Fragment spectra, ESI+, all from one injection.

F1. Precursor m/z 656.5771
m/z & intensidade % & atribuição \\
309.055 & 3.8 &  \\
313.272 & 4.7 & C19H37O3+ \\
341.305 & 18.6 & C21H41O3+ \\
342.307 & 14.6 &  \\
355.284 & 23.0 & C21H39O4+ \\
383.315 & 56.1 & C23H43O4+ \\
411.344 & 10.6 &  \\
439.378 & 8.5 & C27H51O4+ \\
523.459 & 4.2 &  \\
551.498 & 26.1 &  \\
579.534 & 10.7 & C37H71O4+ loss of C2H7NO2 \\
608.568 & 26.0 &  \\
639.555 & 5.8 & C39H75O6+ loss of NH3 \\
656.581 & 100.0 & C39H78NO6+ (precursor) \\
Annotation: Likely formula C39H74O6 ([M+NH4]+, ion C39H78NO6+). Class: Glycerolipids. Estimated probability 0.96. tR 8.9 min.

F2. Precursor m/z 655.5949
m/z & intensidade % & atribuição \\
59.063 & 30.3 &  \\
328.288 & 2.1 &  \\
341.310 & 1.6 &  \\
342.310 & 5.1 &  \\
354.311 & 5.8 &  \\
382.350 & 2.3 &  \\
620.566 & 49.8 & C39H74NO4+ loss of H2O + NH3 \\
655.598 & 100.0 & C39H79N2O5+ (precursor) \\
Annotation: Ion formula C39H79N2O5+; adduct and structure open. This ion alone may not settle the call. Estimated probability 0.92. tR 8.8 min.

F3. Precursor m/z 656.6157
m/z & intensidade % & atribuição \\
341.305 & 14.5 & C21H41O3+ \\
355.319 & 15.9 & C22H43O3+ \\
621.579 & 100.0 & C40H77O4+ loss of H2O + NH3 \\
639.585 & 3.0 &  \\
656.621 & 27.5 & C40H82NO5+ (precursor) \\
Annotation: Ion formula probably C40H82NO5+. tR 9.1 min.

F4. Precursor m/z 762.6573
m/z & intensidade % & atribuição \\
184.073 & 5.0 &  \\
463.377 & 17.3 & C29H51O4+ \\
465.393 & 22.9 & C29H53O4+ \\
467.410 & 3.7 & C29H55O4+ \\
489.394 & 5.5 & C31H53O4+ \\
491.409 & 3.5 & C31H55O4+ \\
517.424 & 3.6 & C33H57O4+ \\
519.439 & 3.0 & C33H59O4+ \\
547.471 & 7.3 & C35H63O4+ \\
575.501 & 4.3 & C37H67O4+ \\
601.516 & 39.4 & C39H69O4+ \\
680.618 & 4.8 & C42H82NO5+ loss of C5H6O \\
745.630 & 4.3 & C47H85O6+ loss of NH3 \\
762.657 & 100.0 & C47H88NO6+ (precursor) \\
Annotation: Level 3: TG 44:3 | C47H84O6 | [M+NH4]+. tR 9.4 min.

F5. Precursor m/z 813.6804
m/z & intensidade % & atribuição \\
184.073 & 26.0 & C5H15NO4P+ \\
217.017 & 0.9 &  \\
619.522 & 1.4 & C34H72N2O5P+ \\
795.670 & 1.5 & C47H92N2O5P+ loss of H2O \\
813.678 & 100.0 & C47H94N2O6P+ (precursor) \\
Annotation: SM 42:2;O2, C47H93N2O6P, [M+H]+; sphingomyelin by its class-specific fragments. tR 9.2 min.

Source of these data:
Organism or sample type: Homo sapiens
This injection: method: positive mode QTOF; clinical group: bipolar disorder (type I); material: fasted plasma
Data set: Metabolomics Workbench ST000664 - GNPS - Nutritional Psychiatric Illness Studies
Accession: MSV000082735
